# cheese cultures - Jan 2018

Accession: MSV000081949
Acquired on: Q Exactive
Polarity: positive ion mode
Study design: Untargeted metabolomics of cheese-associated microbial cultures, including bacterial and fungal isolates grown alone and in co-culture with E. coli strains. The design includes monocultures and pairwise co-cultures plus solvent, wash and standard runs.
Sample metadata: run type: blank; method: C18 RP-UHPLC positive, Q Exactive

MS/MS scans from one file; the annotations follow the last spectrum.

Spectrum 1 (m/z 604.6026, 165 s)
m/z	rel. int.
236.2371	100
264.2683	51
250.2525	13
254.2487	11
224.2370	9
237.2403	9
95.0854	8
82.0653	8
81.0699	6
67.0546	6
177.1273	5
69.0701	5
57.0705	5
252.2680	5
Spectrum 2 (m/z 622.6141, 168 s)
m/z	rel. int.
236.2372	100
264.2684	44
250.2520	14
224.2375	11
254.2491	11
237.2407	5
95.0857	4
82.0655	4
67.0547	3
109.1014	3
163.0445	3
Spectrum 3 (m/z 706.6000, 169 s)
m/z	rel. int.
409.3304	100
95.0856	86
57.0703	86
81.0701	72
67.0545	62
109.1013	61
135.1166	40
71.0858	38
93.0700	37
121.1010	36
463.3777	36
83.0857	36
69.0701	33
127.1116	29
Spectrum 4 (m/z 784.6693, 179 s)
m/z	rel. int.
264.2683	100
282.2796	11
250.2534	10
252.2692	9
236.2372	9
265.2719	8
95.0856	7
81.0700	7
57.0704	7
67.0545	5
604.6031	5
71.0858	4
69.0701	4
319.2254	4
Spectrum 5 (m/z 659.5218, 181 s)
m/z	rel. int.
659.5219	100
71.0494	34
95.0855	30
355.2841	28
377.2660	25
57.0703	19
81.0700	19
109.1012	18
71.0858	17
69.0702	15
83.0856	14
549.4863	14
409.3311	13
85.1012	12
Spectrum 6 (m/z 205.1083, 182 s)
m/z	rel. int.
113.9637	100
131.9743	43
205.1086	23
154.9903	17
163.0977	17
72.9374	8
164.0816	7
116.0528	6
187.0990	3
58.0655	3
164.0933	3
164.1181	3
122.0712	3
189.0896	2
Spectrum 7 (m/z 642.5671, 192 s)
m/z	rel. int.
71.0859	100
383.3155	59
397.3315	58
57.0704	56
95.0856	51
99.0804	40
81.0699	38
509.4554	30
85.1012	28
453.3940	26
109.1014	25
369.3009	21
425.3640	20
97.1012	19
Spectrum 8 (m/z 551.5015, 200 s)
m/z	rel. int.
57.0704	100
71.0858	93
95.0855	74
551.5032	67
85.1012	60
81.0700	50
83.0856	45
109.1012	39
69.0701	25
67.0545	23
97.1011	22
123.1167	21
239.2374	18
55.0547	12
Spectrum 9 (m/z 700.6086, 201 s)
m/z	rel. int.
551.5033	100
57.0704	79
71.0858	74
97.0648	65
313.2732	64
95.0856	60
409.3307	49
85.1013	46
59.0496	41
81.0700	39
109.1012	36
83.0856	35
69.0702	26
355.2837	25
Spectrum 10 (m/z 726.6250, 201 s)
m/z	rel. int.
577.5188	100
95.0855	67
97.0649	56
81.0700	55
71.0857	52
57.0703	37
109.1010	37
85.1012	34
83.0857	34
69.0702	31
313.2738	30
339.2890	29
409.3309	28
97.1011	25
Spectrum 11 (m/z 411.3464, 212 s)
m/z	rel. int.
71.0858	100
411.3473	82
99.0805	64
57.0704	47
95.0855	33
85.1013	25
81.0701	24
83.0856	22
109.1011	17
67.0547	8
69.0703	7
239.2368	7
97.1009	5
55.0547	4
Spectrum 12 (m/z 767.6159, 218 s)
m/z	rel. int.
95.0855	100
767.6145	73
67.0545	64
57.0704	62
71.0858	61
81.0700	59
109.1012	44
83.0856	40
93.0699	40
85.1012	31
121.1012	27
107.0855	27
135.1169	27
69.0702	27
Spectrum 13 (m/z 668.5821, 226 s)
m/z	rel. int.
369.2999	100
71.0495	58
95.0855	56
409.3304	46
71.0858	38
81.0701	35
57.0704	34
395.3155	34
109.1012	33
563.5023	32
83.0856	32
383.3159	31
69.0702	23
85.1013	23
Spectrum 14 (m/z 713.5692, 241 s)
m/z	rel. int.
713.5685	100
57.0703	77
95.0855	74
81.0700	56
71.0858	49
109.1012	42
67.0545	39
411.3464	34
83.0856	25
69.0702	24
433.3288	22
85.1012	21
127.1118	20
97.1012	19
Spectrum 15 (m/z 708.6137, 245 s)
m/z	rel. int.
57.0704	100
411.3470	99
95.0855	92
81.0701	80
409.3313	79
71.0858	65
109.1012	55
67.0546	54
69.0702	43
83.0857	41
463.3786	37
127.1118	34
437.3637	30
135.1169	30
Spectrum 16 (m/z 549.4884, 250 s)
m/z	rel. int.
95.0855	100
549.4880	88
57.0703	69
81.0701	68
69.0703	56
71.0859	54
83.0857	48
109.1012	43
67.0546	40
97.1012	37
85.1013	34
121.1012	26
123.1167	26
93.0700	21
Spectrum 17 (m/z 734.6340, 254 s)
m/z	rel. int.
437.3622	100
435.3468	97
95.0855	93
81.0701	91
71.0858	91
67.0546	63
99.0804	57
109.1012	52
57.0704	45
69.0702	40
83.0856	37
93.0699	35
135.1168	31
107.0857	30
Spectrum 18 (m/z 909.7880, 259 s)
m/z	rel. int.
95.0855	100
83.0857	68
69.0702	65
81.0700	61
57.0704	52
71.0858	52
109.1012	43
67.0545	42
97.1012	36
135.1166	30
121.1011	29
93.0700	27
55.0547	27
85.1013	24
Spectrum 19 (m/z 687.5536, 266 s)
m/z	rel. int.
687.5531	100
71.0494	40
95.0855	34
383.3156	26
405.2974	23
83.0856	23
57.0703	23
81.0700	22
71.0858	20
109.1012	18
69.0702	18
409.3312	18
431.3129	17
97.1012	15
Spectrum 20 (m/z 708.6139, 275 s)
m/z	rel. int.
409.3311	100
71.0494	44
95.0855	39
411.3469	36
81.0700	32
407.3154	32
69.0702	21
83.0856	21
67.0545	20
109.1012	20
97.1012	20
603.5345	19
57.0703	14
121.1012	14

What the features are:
1 (604.6026): Fragments are those of a ceramide. Mass fits Cer 40:1;O2, C40H79NO3, as [M+H-H2O]+.
Annotated peaks: 264.2683 C18H34N+; 254.2487 C16H32NO+; 252.2680 C17H34N+; 250.2525 C17H32N+; 236.2371 C16H30N+; 224.2370 C15H30N+; 177.1273 C12H17O+; 95.0854 C7H11+; 82.0653 C5H8N+; 81.0699 C6H9+; 69.0701 C5H9+; 67.0546 C5H7+; 57.0705 C4H9+
2 (622.6141): C40H80NO3+; most likely C40H79NO3 as [M+H]+. No structure assigned. Likely class: Sphingolipids.
Annotated peaks: 264.2684 C18H34N+; 254.2491 C16H32NO+; 250.2520 C17H32N+; 236.2372 C16H30N+; 224.2375 C15H30N+
3 (706.6000): Lipid: TG 40:3 (C43H76O6, [M+NH4]+).
Annotated peaks: 463.3777 C29H51O4+; 409.3304 C25H45O4+; 135.1166 C10H15+; 127.1116 C8H15O+; 121.1010 C9H13+; 109.1013 C8H13+; 95.0856 C7H11+; 93.0700 C7H9+; 83.0857 C6H11+; 81.0701 C6H9+; 71.0858 C5H11+; 69.0701 C5H9+; 67.0545 C5H7+; 57.0703 C4H9+
4 (784.6693): Level 3: HexCer 18:1;O2/22:0 | C46H89NO8 | [M+H]+.
Annotated peaks: 604.6031 C40H78NO2+; 282.2796 C18H36NO+; 264.2683 C18H34N+; 252.2692 C17H34N+; 250.2534 C17H32N+; 236.2372 C16H30N+; 95.0856 C7H11+; 81.0700 C6H9+; 71.0858 C5H11+; 69.0701 C5H9+; 67.0545 C5H7+; 57.0704 C4H9+
5 (659.5218): Ion formula C39H72NaO6+; adduct and structure open.
Annotated peaks: 659.5219 C39H72NaO6+ (precursor); 409.3311 C25H45O4+; 377.2660 C21H38NaO4+; 355.2841 C21H39O4+; 109.1012 C8H13+; 95.0855 C7H11+; 85.1012 C6H13+; 83.0856 C6H11+; 81.0700 C6H9+; 71.0858 C5H11+; 71.0494 C4H7O+; 69.0702 C5H9+; 57.0703 C4H9+
6 (205.1083): Unassigned.
7 (642.5671): Lipid: TG 35:0 (C38H72O6, [M+NH4]+).
Annotated peaks: 509.4554 C32H61O4+; 453.3940 C28H53O4+; 425.3640 C26H49O4+; 397.3315 C24H45O4+; 383.3155 C23H43O4+; 369.3009 C22H41O4+; 109.1014 C8H13+; 99.0804 C6H11O+; 97.1012 C7H13+; 95.0856 C7H11+; 85.1012 C6H13+; 81.0699 C6H9+; 71.0859 C5H11+; 57.0704 C4H9+
8 (551.5015): Ion formula C35H67O4+; adduct and structure open. (p = 1.00) Co-elutes with 9, which gives this ion as a fragment: possibly formed in the source.
Annotated peaks: 551.5032 C35H67O4+ (precursor); 239.2374 C16H31O+; 123.1167 C9H15+; 109.1012 C8H13+; 97.1011 C7H13+; 95.0855 C7H11+; 85.1012 C6H13+; 83.0856 C6H11+; 81.0700 C6H9+; 71.0858 C5H11+; 69.0701 C5H9+; 67.0545 C5H7+; 57.0704 C4H9+; 55.0547 C4H7+
9 (700.6086): Ion formula C41H82NO7+; adduct and structure open.
Annotated peaks: 551.5033 C35H67O4+; 355.2837 C21H39O4+; 313.2732 C19H37O3+; 109.1012 C8H13+; 97.0648 C6H9O+; 95.0856 C7H11+; 85.1013 C6H13+; 83.0856 C6H11+; 81.0700 C6H9+; 71.0858 C5H11+; 69.0702 C5H9+; 59.0496 C3H7O+; 57.0704 C4H9+
10 (726.6250): Formula C43H83NO7 ([M+H]+), rings plus double bonds: 3. No structure assigned.
Annotated peaks: 577.5188 C37H69O4+; 409.3309 C25H45O4+; 339.2890 C21H39O3+; 313.2738 C19H37O3+; 109.1010 C8H13+; 97.1011 C7H13+; 97.0649 C6H9O+; 95.0855 C7H11+; 85.1012 C6H13+; 83.0857 C6H11+; 81.0700 C6H9+; 71.0857 C5H11+; 69.0702 C5H9+; 57.0703 C4H9+
11 (411.3464): Ion formula C25H47O4+; adduct and structure open. Possibly formed in the source. (p = 1.00).
Annotated peaks: 411.3473 C25H47O4+ (precursor); 239.2368 C16H31O+; 109.1011 C8H13+; 99.0805 C6H11O+; 97.1009 C7H13+; 95.0855 C7H11+; 85.1013 C6H13+; 83.0856 C6H11+; 81.0701 C6H9+; 71.0858 C5H11+; 69.0703 C5H9+; 67.0547 C5H7+; 57.0704 C4H9+; 55.0547 C4H7+
12 (767.6159): C47H84NaO6+; most likely C47H84O6 as [M+Na]+. No structure assigned. Likely class: Glycerolipids.
Annotated peaks: 767.6145 C47H84NaO6+ (precursor); 135.1169 C10H15+; 121.1012 C9H13+; 109.1012 C8H13+; 107.0855 C8H11+; 95.0855 C7H11+; 93.0699 C7H9+; 85.1012 C6H13+; 83.0856 C6H11+; 81.0700 C6H9+; 71.0858 C5H11+; 69.0702 C5H9+; 67.0545 C5H7+; 57.0704 C4H9+
13 (668.5821): C40H78NO6+; most likely C40H74O6 as [M+NH4]+. No structure assigned.
Annotated peaks: 563.5023 C36H67O4+; 409.3304 C25H45O4+; 395.3155 C24H43O4+; 383.3159 C23H43O4+; 369.2999 C22H41O4+; 109.1012 C8H13+; 95.0855 C7H11+; 85.1013 C6H13+; 83.0856 C6H11+; 81.0701 C6H9+; 71.0858 C5H11+; 71.0495 C4H7O+; 69.0702 C5H9+; 57.0704 C4H9+
14 (713.5692): C43H78NaO6+; most likely C43H78O6 as [M+Na]+. No structure assigned. (p = 0.93).
Annotated peaks: 713.5685 C43H78NaO6+ (precursor); 433.3288 C25H46NaO4+; 127.1118 C8H15O+; 109.1012 C8H13+; 97.1012 C7H13+; 95.0855 C7H11+; 85.1012 C6H13+; 83.0856 C6H11+; 81.0700 C6H9+; 71.0858 C5H11+; 69.0702 C5H9+; 67.0545 C5H7+; 57.0703 C4H9+
15 (708.6137): triacylglycerol; TG 40:2; C43H78O6; [M+NH4]+.
Annotated peaks: 463.3786 C29H51O4+; 437.3637 C27H49O4+; 411.3470 C25H47O4+; 409.3313 C25H45O4+; 135.1169 C10H15+; 127.1118 C8H15O+; 109.1012 C8H13+; 95.0855 C7H11+; 83.0857 C6H11+; 81.0701 C6H9+; 71.0858 C5H11+; 69.0702 C5H9+; 67.0546 C5H7+; 57.0704 C4H9+
16 (549.4884): Ion formula C35H65O4+; adduct and structure open. (p = 1.00).
Annotated peaks: 549.4880 C35H65O4+ (precursor); 123.1167 C9H15+; 121.1012 C9H13+; 109.1012 C8H13+; 97.1012 C7H13+; 95.0855 C7H11+; 93.0700 C7H9+; 85.1013 C6H13+; 83.0857 C6H11+; 81.0701 C6H9+; 71.0859 C5H11+; 69.0703 C5H9+; 67.0546 C5H7+; 57.0703 C4H9+
17 (734.6340): C45H84NO6+; most likely C45H80O6 as [M+NH4]+. No structure assigned. Likely class: Glycerolipids.
Annotated peaks: 437.3622 C27H49O4+; 435.3468 C27H47O4+; 135.1168 C10H15+; 109.1012 C8H13+; 107.0857 C8H11+; 99.0804 C6H11O+; 95.0855 C7H11+; 93.0699 C7H9+; 83.0856 C6H11+; 81.0701 C6H9+; 71.0858 C5H11+; 69.0702 C5H9+; 67.0546 C5H7+; 57.0704 C4H9+
18 (909.7880): C57H106NaO6+; most likely C57H106O6 as [M+Na]+. No structure assigned. (p = 0.90).
Annotated peaks: 135.1166 C10H15+; 121.1011 C9H13+; 109.1012 C8H13+; 97.1012 C7H13+; 95.0855 C7H11+; 93.0700 C7H9+; 85.1013 C6H13+; 83.0857 C6H11+; 81.0700 C6H9+; 71.0858 C5H11+; 69.0702 C5H9+; 67.0545 C5H7+; 57.0704 C4H9+; 55.0547 C4H7+
19 (687.5536): Ion formula C41H76NaO6+; adduct and structure open. (p = 0.99).
Annotated peaks: 687.5531 C41H76NaO6+ (precursor); 431.3129 C25H44NaO4+; 409.3312 C25H45O4+; 405.2974 C23H42NaO4+; 383.3156 C23H43O4+; 109.1012 C8H13+; 97.1012 C7H13+; 95.0855 C7H11+; 83.0856 C6H11+; 81.0700 C6H9+; 71.0858 C5H11+; 71.0494 C4H7O+; 69.0702 C5H9+; 57.0703 C4H9+
20 (708.6139): C43H82NO6+; most likely C43H78O6 as [M+NH4]+. No structure assigned. (p = 0.99).
Annotated peaks: 603.5345 C39H71O4+; 411.3469 C25H47O4+; 409.3311 C25H45O4+; 407.3154 C25H43O4+; 121.1012 C9H13+; 109.1012 C8H13+; 97.1012 C7H13+; 95.0855 C7H11+; 83.0856 C6H11+; 81.0700 C6H9+; 71.0494 C4H7O+; 69.0702 C5H9+; 67.0545 C5H7+; 57.0703 C4H9+
